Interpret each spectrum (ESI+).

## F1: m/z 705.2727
137.055 = 7
140.048 = 4
145.050 = 4
161.071 = 4
180.852 = 5
181.050 = 100 C9H9O4+
182.052 = 7
183.067 = 5
199.059 = 12 C9H11O5+
200.068 = 6
211.128 = 4
221.108 = 4
248.100 = 4
315.186 = 4
325.089 = 6 C15H17O8+
327.160 = 9 C20H23O4+
329.126 = 5
332.155 = 5
343.103 = 35 C15H19O9+
344.104 = 11
345.168 = 12 C20H25O5+
349.195 = 4 C27H25+
351.173 = 5 C26H23O+
395.190 = 4 C17H31O10+
401.134 = 4
411.193 = 5
425.103 = 5
467.310 = 4
471.210 = 5 C19H35O13+
490.145 = 4
501.063 = 5
566.650 = 4
581.703 = 4
614.500 = 7
649.892 = 4
681.896 = 5
Call: Ion C35H45O15+, likely [M+H]+ of C35H44O15; structure open. Likely class: Lignan glycosides. Estimated probability 0.92. RT 3.6 min.
Structure candidates for C35H44O15 [M+H]+, most likely first: 0.16 COc1cc(CC(CO)C(CO)Cc2ccc(OC3OC(COC(=O)c4cc(OC)c(O)c(OC)c4)C(O)C(O)C3O)c(OC)c2)ccc1O (in silico) | 0.84 not listed

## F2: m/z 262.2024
97.101 = 5 C7H13+
99.044 = 7 C5H7O2+
99.082 = 6
107.100 = 6
109.068 = 7
109.101 = 7 C8H13+
109.116 = 6
110.102 = 4
110.997 = 4
115.117 = 7
115.899 = 5
123.080 = 4 C8H11O+
125.096 = 6 C8H13O+
127.077 = 8
127.112 = 25 C8H15O+
133.100 = 9 C10H13+
137.100 = 6
139.109 = 4
141.114 = 6
147.114 = 5
149.131 = 5
151.112 = 6 C10H15O+
167.140 = 5
169.123 = 5 C10H17O2+ (C3H11NO2 lost)
171.098 = 5
183.143 = 7
189.109 = 6
191.141 = 8 C13H19O+ (H9NO3 lost)
209.154 = 31 C13H21O2+ (2 H2O + NH3 lost)
225.149 = 4
227.127 = 5
227.166 = 100 C13H23O3+ (H2O + NH3 lost)
228.205 = 5
235.086 = 5
239.099 = 6
243.165 = 5
Call: Ion C13H28NO4+, likely [M+NH4]+ of C13H24O4; structure open. Estimated probability 0.93. RT 3.0 min.

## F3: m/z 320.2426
79.054 = 7 C6H7+
89.024 = 28 C3H5O3+
90.027 = 10
111.083 = 11
117.027 = 6
121.138 = 10
135.024 = 9
145.086 = 100 C7H13O3+
146.089 = 19
146.863 = 8
151.097 = 15 C6H15O4+
159.139 = 7 C9H19O2+
167.067 = 8
191.088 = 15
201.148 = 27 C11H21O3+
202.153 = 4
203.159 = 8
219.160 = 20 C11H23O4+
221.871 = 4
229.144 = 32
247.145 = 8
261.108 = 4
291.190 = 8
303.218 = 45 C16H31O5+ (NH3 lost)
303.292 = 2
304.226 = 13
318.707 = 10
Call: Ion C16H34NO5+, likely [M+NH4]+ of C16H30O5; structure open. Estimated probability 0.93. RT 6.9 min.

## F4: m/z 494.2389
105.071 = 14 C8H9+
107.049 = 98 C7H7O+
108.053 = 17
119.905 = 21
133.065 = 96 C9H9O+
135.091 = 16
135.110 = 17
143.052 = 18
151.040 = 20
155.040 = 19
165.091 = 26 C10H13O2+
175.079 = 15
177.089 = 19
182.063 = 16
191.105 = 47 C12H15O2+
258.964 = 14
279.150 = 26
280.143 = 20
291.126 = 17
297.149 = 59 C19H21O3+
298.149 = 16 C11H24NO8+
299.142 = 16 C22H19O+
313.090 = 24 C14H17O8+
315.158 = 100 C19H23O4+
315.195 = 21 C20H27O3+
316.165 = 32
318.381 = 15
355.153 = 16
358.179 = 16 C24H24NO2+
382.190 = 17
403.274 = 18
409.128 = 17
418.014 = 15
436.244 = 16
457.265 = 16
491.226 = 18
Call: Ion formula C25H36NO9+; adduct and structure open. Estimated probability 0.98. RT 3.3 min.

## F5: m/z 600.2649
101.902 = 3
105.087 = 2
145.047 = 2
159.081 = 4
161.093 = 3
170.077 = 2
176.079 = 2
181.064 = 3
187.075 = 2
189.090 = 6 C12H13O2+
203.069 = 4
205.087 = 3
207.097 = 2
219.100 = 4 C13H15O3+
221.115 = 4
233.122 = 5
237.113 = 4
244.052 = 2
245.184 = 3
249.050 = 3
249.113 = 100 C14H17O4+
249.168 = 3
250.117 = 15
250.178 = 3
251.127 = 5 C14H19O4+
252.130 = 2
253.139 = 2
261.054 = 2
266.118 = 3
267.125 = 45
268.125 = 9
359.105 = 2
401.159 = 3
411.171 = 3
509.128 = 3
597.182 = 2
Call: Ion formula C28H42NO13+; adduct and structure open. Likely class: Lignan glycosides. Estimated probability 1.00. RT 2.8 min.

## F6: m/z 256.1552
99.042 = 3
99.080 = 3
103.073 = 3
105.035 = 18
117.092 = 24 C6H13O2+
123.046 = 5
141.093 = 2
142.910 = 3
161.010 = 2
162.039 = 2
163.076 = 100 C10H11O2+ (C3H11NO2 lost)
164.078 = 12
172.098 = 2
179.110 = 3
195.136 = 3
209.064 = 3
216.011 = 2
238.908 = 2
239.129 = 41 C13H19O4+ (NH3 lost)
240.130 = 2
241.135 = 2
Call: Ion C13H22NO4+, likely [M+NH4]+ of C13H18O4; structure open. Likely class: Benzene and substituted derivatives. Estimated probability 0.94. RT 4.2 min.
Structure candidates for C13H18O4 [M+NH4]+, most likely first: 0.28 1-(2-hydroxypropoxy)propan-2-yl benzoate, CC(O)COCC(C)OC(=O)c1ccccc1 | 0.09 1-(1-hydroxypropan-2-yloxy)propan-2-yl benzoate, CC(CO)OCC(C)OC(=O)c1ccccc1 | 0.07 2-(2-hydroxypropoxy)propyl benzoate, CC(O)COC(C)COC(=O)c1ccccc1 | 0.03 2-(1-hydroxypropan-2-yloxy)propyl benzoate, CC(CO)OC(C)COC(=O)c1ccccc1 | 0.53 not listed

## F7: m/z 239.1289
89.060 = 3
105.034 = 31 C7H5O+
106.038 = 2
117.092 = 10 C6H13O2+
160.841 = 2
163.076 = 100 C10H11O2+ (C3H8O2 lost)
164.080 = 10
165.081 = 2
226.102 = 2
239.128 = 5 precursor
Call: Ion C13H19O4+, likely [M+H]+ of C13H18O4; structure open. Likely class: Benzene and substituted derivatives. Estimated probability 0.97. RT 4.2 min.
Structure candidates for C13H18O4 [M+H]+, most likely first: 0.30 1-(2-hydroxypropoxy)propan-2-yl benzoate, CC(O)COCC(C)OC(=O)c1ccccc1 | 0.12 3-(3-hydroxypropoxy)propyl benzoate, O=C(OCCCOCCCO)c1ccccc1 | 0.06 2-(2-hydroxypropoxy)propyl benzoate, CC(O)COC(C)COC(=O)c1ccccc1 | 0.06 1-(1-hydroxypropan-2-yloxy)propan-2-yl benzoate, CC(CO)OCC(C)OC(=O)c1ccccc1 | 0.03 2-(1-hydroxypropan-2-yloxy)propyl benzoate, CC(CO)OC(C)COC(=O)c1ccccc1 | 0.43 not listed

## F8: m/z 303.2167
89.024 = 65 C3H5O3+
111.116 = 9 C8H15+
113.059 = 20 C6H9O2+
137.137 = 17
145.085 = 100 C7H13O3+
146.091 = 17
159.099 = 18
180.075 = 14
190.846 = 12
201.150 = 38 C11H21O3+
201.186 = 12 C12H25O2+
203.176 = 11
219.163 = 17
220.177 = 15
237.187 = 17
247.157 = 16
249.156 = 15
283.166 = 16
284.180 = 10
303.213 = 15 precursor
Call: Ion formula C16H31O5+; adduct and structure open. This ion alone may not settle the call. Estimated probability 0.97. RT 6.9 min.

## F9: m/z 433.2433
101.097 = 4 C6H13O+
109.102 = 5 C8H13+
111.081 = 5 C7H11O+
125.096 = 29 C8H13O+
135.087 = 5
143.107 = 5 C8H15O2+
161.066 = 5
171.102 = 15 C9H15O3+
179.100 = 5
180.086 = 6
181.085 = 5 C10H13O3+
181.939 = 5
189.113 = 27 C9H17O4+
189.153 = 5
190.116 = 5
193.125 = 6
213.035 = 4
223.128 = 5
227.129 = 100 C12H19O4+
228.130 = 19
239.099 = 4
245.084 = 5 C7H17O9+
245.140 = 73 C12H21O5+
246.141 = 14
267.179 = 5 C12H27O6+
332.094 = 5
333.091 = 6
397.146 = 5
397.223 = 13 C21H33O7+ (2 H2O lost)
398.216 = 7
406.679 = 5
414.271 = 6
415.234 = 50 C21H35O8+ (H2O lost)
416.237 = 14
416.289 = 4
433.245 = 8 precursor
Call: Tentative composition C21H37O9+. RT 4.4 min.

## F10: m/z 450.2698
78.085 = 4
97.100 = 7 C7H13+
125.095 = 19 C8H13O+
132.010 = 4
143.106 = 4
149.141 = 5
153.092 = 6 C9H13O2+
167.193 = 4
171.100 = 12 C9H15O3+
172.104 = 4
173.143 = 4
185.144 = 4
189.112 = 25 C9H17O4+
219.111 = 4
227.128 = 68 C12H19O4+
227.168 = 5
228.136 = 9
235.092 = 8
245.139 = 100 C12H21O5+
246.140 = 10
247.141 = 8
263.151 = 5 C12H23O6+
279.119 = 5
286.137 = 4
312.175 = 4
333.166 = 4 C19H25O5+
335.191 = 5
347.218 = 4
397.223 = 27 C21H33O7+ (2 H2O + NH3 lost)
398.224 = 6
405.981 = 4
413.252 = 6
415.233 = 73 C21H35O8+ (H2O + NH3 lost)
416.236 = 11
417.234 = 9
433.244 = 14 C21H37O9+ (NH3 lost)
Call: Tentative composition C21H40NO9+. RT 4.4 min.

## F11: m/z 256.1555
105.035 = 16
106.038 = 3
117.055 = 3
117.094 = 3
127.076 = 4
135.080 = 2
139.114 = 3
143.107 = 4
149.061 = 4
163.076 = 100 C10H11O2+ (C3H11NO2 lost)
164.078 = 17
165.077 = 3
214.981 = 4
220.127 = 3
221.155 = 3
230.029 = 2
238.141 = 2
239.129 = 25 C13H19O4+ (NH3 lost)
240.134 = 3
Call: Ion C13H22NO4+, likely [M+NH4]+ of C13H18O4; structure open. Likely class: Benzene and substituted derivatives. Estimated probability 0.97. RT 4.1 min.

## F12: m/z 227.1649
81.066 = 6
82.075 = 4
85.066 = 5 C5H9O+
93.071 = 6 C7H9+
95.089 = 8
99.043 = 7 C5H7O2+
99.081 = 7 C6H11O+
107.085 = 8 C8H11+
109.102 = 23 C8H13+
111.083 = 6
119.086 = 7 C9H11+
121.101 = 9 C9H13+
123.080 = 14 C8H11O+
123.124 = 5
125.096 = 6 C8H13O+
127.077 = 10 C7H11O2+
127.113 = 41 C8H15O+
128.116 = 13
133.102 = 12 C10H13+ (C3H10O3 lost)
135.079 = 6
139.113 = 8
141.090 = 4 C8H13O2+ (C5H10O lost)
143.107 = 4 C8H15O2+ (C5H8O lost)
149.135 = 13
150.142 = 7
151.112 = 21 C10H15O+ (C3H8O2 lost)
157.121 = 4 C9H17O2+ (C4H6O lost)
163.150 = 5
167.070 = 5
167.141 = 6
169.123 = 10 C10H17O2+ (C3H6O lost)
173.131 = 15 C13H17+ (3 H2O lost)
191.143 = 8 C13H19O+ (2 H2O lost)
209.155 = 100 C13H21O2+ (H2O lost)
210.158 = 11
227.164 = 44 precursor
Call: Ion formula C13H23O3+; adduct and structure open. Estimated probability 1.00. RT 3.1 min.

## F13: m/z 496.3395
104.107 = 24 C5H14NO+
125.003 = 7
125.060 = 6 C7H9O2+
126.138 = 9
149.095 = 6 C10H13O+
161.093 = 7
161.131 = 7 C12H17+
163.022 = 9
166.061 = 6
169.067 = 6
184.073 = 61 C5H15NO4P+
195.105 = 6
258.114 = 6
261.188 = 6
271.253 = 5
275.203 = 7
289.168 = 6
297.167 = 7
318.075 = 7
348.066 = 8
349.220 = 6
363.287 = 6 C23H39O3+
413.344 = 6
423.262 = 7
443.364 = 7
445.329 = 6
459.289 = 6
463.308 = 7
470.245 = 8
476.170 = 7
477.316 = 5
478.328 = 7 C24H49NO6P+ (H2O lost)
479.330 = 8
493.343 = 15
494.321 = 7
496.339 = 100 precursor
Call: Fragments are those of a lysophosphatidylcholine. Mass fits LPC 16:0, C24H50NO7P, as [M+H]+. RT 6.0 min.

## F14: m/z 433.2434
97.102 = 12 C7H13+
107.084 = 7 C8H11+
125.029 = 6
125.060 = 6 C7H9O2+
125.096 = 13 C8H13O+
126.106 = 7
135.077 = 7
136.082 = 7
156.109 = 6
166.100 = 6
171.104 = 17
189.112 = 21 C9H17O4+
190.059 = 6
193.083 = 6
205.088 = 6
213.114 = 6 C11H17O4+
226.162 = 6
227.129 = 84 C12H19O4+
228.132 = 16
243.826 = 7
245.138 = 100 C12H21O5+
246.146 = 25
247.143 = 6
259.146 = 7
261.115 = 6
271.146 = 6
291.194 = 6 C18H27O3+
317.218 = 6
359.155 = 7
381.289 = 6
393.118 = 6
397.221 = 19 C21H33O7+ (2 H2O lost)
415.235 = 41 C21H35O8+ (H2O lost)
415.287 = 15
416.235 = 18
427.917 = 6
Call: Tentative composition C21H37O9+. RT 4.4 min.

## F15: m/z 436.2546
97.066 = 11 C6H9O+
111.081 = 14 C7H11O+
121.105 = 12
125.100 = 11
126.986 = 11 CH3O7+
143.088 = 11
154.088 = 10
157.084 = 9
167.075 = 12
167.106 = 12 C10H15O2+
171.106 = 11
175.099 = 10
189.111 = 11 C9H17O4+
189.813 = 10
208.074 = 10 C14H10NO+
209.116 = 10 C12H17O3+
213.033 = 13
213.111 = 57 C11H17O4+
214.114 = 11
215.121 = 12
217.108 = 10 C10H17O5+
227.130 = 100
228.133 = 14
231.125 = 30
245.139 = 44 C12H21O5+
267.092 = 10
337.189 = 10
367.129 = 12
383.206 = 34 C20H31O7+ (2 H2O + NH3 lost)
401.217 = 80 C20H33O8+ (H2O + NH3 lost)
402.224 = 30
402.344 = 11
402.897 = 10
404.213 = 10
417.259 = 11
419.233 = 14
Call: Ion formula C20H38NO9+; adduct and structure open. Likely class: Glycerolipids. Estimated probability 0.99. RT 4.2 min.

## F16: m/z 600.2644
115.057 = 3
153.073 = 4
154.076 = 3
159.082 = 4
161.103 = 4
167.072 = 5 C9H11O3+
174.072 = 3
181.090 = 3
187.073 = 5
189.089 = 6
191.072 = 3
199.076 = 8 C13H11O2+
203.063 = 4
209.044 = 3
210.934 = 4
217.088 = 6
221.117 = 3 C13H17O3+
232.111 = 4
233.124 = 3
235.107 = 4
247.102 = 3
249.113 = 100 C14H17O4+
250.116 = 18
251.126 = 6 C14H19O4+
252.132 = 3
267.123 = 33 C14H19O5+
268.128 = 6
269.143 = 3
270.962 = 3
341.198 = 3
355.172 = 4
411.173 = 3
429.184 = 3
441.061 = 3
478.664 = 3
531.094 = 3
Call: Tentative: Lyoniresinol 9'-glucoside (C28H38O13, [M+NH4]+), COc1cc(C2c3c(cc(OC)c(O)c3OC)CC(CO)C2COC2OC(CO)C(O)C(O)C2O)cc(OC)c1O, or a close isomer. Could also be COc1cc(C2c3cc(OC)c(OC4OC(CO)C(O)C(O)C4O)c(OC)c3CC(CO)C2CO)cc(OC)c1O. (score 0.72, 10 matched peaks). RT 2.7 min.

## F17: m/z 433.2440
93.073 = 5
95.090 = 5
97.103 = 5
114.027 = 5
119.084 = 6
125.096 = 20 C8H13O+
126.100 = 5
135.114 = 5
141.088 = 5
151.078 = 5
153.089 = 5
165.097 = 5
167.070 = 6 C9H11O3+
167.111 = 5
171.103 = 25 C9H15O3+
178.077 = 5
186.817 = 4
187.111 = 5 C13H15O+
189.113 = 38 C9H17O4+
190.116 = 7
203.111 = 5
213.120 = 4
227.129 = 53 C12H19O4+
228.133 = 13
245.139 = 100 C12H21O5+
246.141 = 19
247.146 = 5
259.133 = 5
353.234 = 5 C20H33O5+ (CH4O4 lost)
397.220 = 18 C21H33O7+ (2 H2O lost)
398.227 = 6
413.221 = 5
415.231 = 59 C21H35O8+ (H2O lost)
416.236 = 27
417.253 = 9
431.250 = 8
Call: Tentative composition C21H37O9+. RT 4.4 min.

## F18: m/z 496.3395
104.108 = 18 C5H14NO+
105.108 = 6
107.096 = 6
111.085 = 10
123.115 = 6 C9H15+
141.074 = 5
167.111 = 11
184.073 = 50 C5H15NO4P+
209.124 = 6
227.128 = 5 C12H19O4+
227.185 = 6
235.101 = 6
256.210 = 5
258.107 = 6
271.060 = 7
274.953 = 7
285.139 = 6
288.094 = 5
297.257 = 6 C22H33+
313.272 = 8 C19H37O3+
339.236 = 6
343.232 = 7
353.151 = 5
357.968 = 7
369.215 = 6
397.941 = 6
412.056 = 6
428.949 = 6
445.283 = 5
448.309 = 8
475.554 = 7
478.433 = 8
481.316 = 6
492.961 = 6
494.286 = 9
496.340 = 100 precursor
Call: Fragments are those of a lysophosphatidylcholine. Mass fits LPC 16:0, C24H50NO7P, as [M+H]+. RT 6.0 min.

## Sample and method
Mass spectrometer: maXis
Run type: blank
Method: C18 positive ESI, maXis Q-TOF
Study: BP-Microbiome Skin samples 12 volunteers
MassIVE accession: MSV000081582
